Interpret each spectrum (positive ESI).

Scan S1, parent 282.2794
95.0853 8 C7H11+
97.1010 11 C7H13+
109.1012 7 C8H13+
111.1169 9 C8H15+
114.0913 9 C6H12NO+
121.1012 7 C9H13+
128.1071 8 C7H14NO+
135.1170 11 C10H15+
142.1228 6 C8H16NO+
149.1327 9 C11H17+
163.1484 6
247.2424 34 C18H31+ (H2O + NH3 lost)
265.2528 30 C18H33O+ (NH3 lost)
282.2795 100 precursor
Best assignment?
C18H35NO, seen as [M+H]+: FA 18:1 amide. Retention 1.1 min.

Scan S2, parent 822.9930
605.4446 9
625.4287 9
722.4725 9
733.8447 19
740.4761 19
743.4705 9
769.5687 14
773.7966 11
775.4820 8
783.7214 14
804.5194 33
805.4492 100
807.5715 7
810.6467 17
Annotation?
Not annotated. Retention 2.7 min.

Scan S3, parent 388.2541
133.0860 100 C6H13O3+ (*CCOCCOCCO)
177.1123 28 C8H17O4+ (*CCOCCOCCOCCO)
327.2017 4 C14H31O8+ (*OCCOCCOCCOCCOCCOCCOCCO)
371.2280 21 C16H35O9+ (NH3 lost)
Identity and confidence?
C16H34O9, seen as [M+NH4]+; assigned to Octaethylene glycol, OCCOCCOCCOCCOCCOCCOCCOCCO. Retention 3.0 min.
Structure candidates for C16H34O9 [M+NH4]+, most likely first: Octaethylene glycol, OCCOCCOCCOCCOCCOCCOCCOCCO 0.92; something else 0.08

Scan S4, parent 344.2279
100.0756 7
133.0860 100 C6H13O3+ (*CCOCCOCCO)
177.1123 26 C8H17O4+ (*CCOCCOCCOCCO)
184.1331 13 C10H18NO2+
239.1496 5 C10H23O6+ (*OCCOCCOCCOCCOCCO)
283.1761 6 C12H27O7+ (*OCCOCCOCCOCCOCCOCCO)
327.2015 37 C14H31O8+ (NH3 lost)
Which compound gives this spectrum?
C14H30O8, seen as [M+NH4]+; assigned to heptaethylene glycol, OCCOCCOCCOCCOCCOCCOCCO. Retention 3.0 min.
Structure candidates for C14H30O8 [M+NH4]+, most likely first: heptaethylene glycol, OCCOCCOCCOCCOCCOCCOCCO 0.99; something else 0.01

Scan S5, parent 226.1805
95.0854 6 C7H11+
97.1010 4 C7H13+
107.0855 5 C8H11+
121.1013 5 C9H13+
163.1483 30 C12H19+ (CH5NO2 lost)
173.1327 8 C13H17+ (2 H2O + NH3 lost)
180.1750 50 C12H22N+ (CH2O2 lost)
181.1589 16 C12H21O+ (CH3NO lost)
190.1594 3 C13H20N+ (2 H2O lost)
194.1155 4
198.1855 21 C12H24NO+ (CO lost)
208.1699 59 C13H22NO+ (H2O lost)
209.1538 7 C13H21O2+ (NH3 lost)
226.1805 100 precursor
Identity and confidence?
Ion formula C13H24NO2+; adduct and structure open. Retention 3.8 min.

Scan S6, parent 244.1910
163.1482 11 C12H19+ (CH7NO3 lost)
180.1750 16 C12H22N+ (CH2O2 + H2O lost)
181.1592 10 C12H21O+ (CH5NO2 lost)
198.1499 5 C11H20NO2+ (C2H6O lost)
198.1848 11 C12H24NO+ (CH2O2 lost)
199.1525 22
208.1697 37 C13H22NO+ (2 H2O lost)
226.1803 100 C13H24NO2+ (H2O lost)
227.1844 5
What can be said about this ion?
C13H26NO3+; most likely C13H25NO3 as [M+H]+. No structure assigned. Retention 3.8 min.
Structure candidates for C13H25NO3 [M+H]+, most likely first: 13-amino-13-oxotridecanoic acid, NC(=O)CCCCCCCCCCCC(=O)O (in silico) 0.08; N-Undecanoylglycine, CCCCCCCCCCC(=O)NCC(=O)O 0.05; NCCCC(=O)CCCCCCCCC(=O)O (in silico) 0.04; something else 0.83

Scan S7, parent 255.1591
181.0838 10
193.1590 5 C13H21O+ (CH2O3 lost)
195.1381 100 C12H19O2+ (C2H4O2 lost)
255.1588 23 precursor
What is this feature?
Ion formula C14H23O4+; adduct and structure open. Retention 3.9 min.

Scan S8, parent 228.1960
95.0854 49 C7H11+
97.1011 19 C7H13+
109.1012 47 C8H13+
119.0856 11 C9H11+
133.1014 18 C10H13+ (C3H13NO2 lost)
137.0963 10
147.1171 10 C11H15+ (C2H11NO2 lost)
149.1327 10 C11H17+ (C2H9NO2 lost)
151.1484 15 C11H19+ (C2H7NO2 lost)
175.1484 100 C13H19+ (2 H2O + NH3 lost)
193.1590 60 C13H21O+ (H2O + NH3 lost)
210.1857 70 C13H24NO+ (H2O lost)
211.1697 27 C13H23O2+ (NH3 lost)
228.1963 60 precursor
What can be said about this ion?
Ion formula C13H26NO2+; adduct and structure open. Likely class: Fatty Acyls. Retention 5.7 min.

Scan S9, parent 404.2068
91.0540 100 C7H7+
99.0437 5 C5H7O2+
105.0335 11 C7H5O+
107.0491 17 C7H7O+
111.0443 13 C6H7O2+
127.0391 5 C6H7O3+
129.0547 23 C6H9O3+
147.0654 67 C6H11O4+
251.0946 5
253.1094 11 C16H15NO2+•
267.0851 5
329.1130 18
330.1159 22
359.1490 12 C20H23O6+ (C2H7N lost)
What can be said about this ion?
Ion formula C22H30NO6+; adduct and structure open. Retention 5.7 min.

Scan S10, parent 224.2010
93.0696 11 C7H9+
95.0852 24 C7H11+
105.0333 11
109.1010 30 C8H13+
119.0856 10 C9H11+
123.1170 20 C9H15+
133.1011 19
147.1177 8 C11H15+ (C3H11NO lost)
165.0547 28
165.1639 21 C12H21+ (C2H5NO lost)
167.9937 15
189.1639 81 C14H21+ (H2O + NH3 lost)
207.1744 74 C14H23O+ (NH3 lost)
224.2007 100 precursor
Best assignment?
Ion formula C14H26NO+; adduct and structure open. Retention 7.0 min.

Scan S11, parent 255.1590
101.0595 21 C5H9O2+
111.0440 100 C6H7O2+
129.0547 63 C6H9O3+
155.1067 5 C9H15O2+
183.1017 92 C10H15O3+ (C4H8O lost)
255.1589 42 precursor
Identity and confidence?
Ion formula probably C14H23O4+. Retention 7.3 min.

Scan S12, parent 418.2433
101.0595 6 C5H9O2+
111.0440 22 C6H7O2+
117.0546 5
129.0547 30 C6H9O3+
147.0653 5 C6H11O4+
183.1017 23 C10H15O3+
191.1068 4
201.1124 100 C10H17O4+
255.1594 7 C14H23O4+
311.1491 5
329.1597 10
401.2175 22 C20H33O8+ (NH3 lost)
Identity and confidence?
Formula C20H32O8, ion [M+NH4]+. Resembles (AA-BD)2 cylic (O=C1CCCCC(=O)OCCCCOC(=O)CCCCC(=O)OCCCCO1) but not peak for peak; possibly an isomer. Retention 7.7 min.

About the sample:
Organism or sample type: Homo sapiens
MS platform: LTQ Orbitrap Velos
Method: lipidomics, positive mode
Material: Calu-3 2B4 cells
Time: 12 hours
Treatment: icMERS-CoV infection
Data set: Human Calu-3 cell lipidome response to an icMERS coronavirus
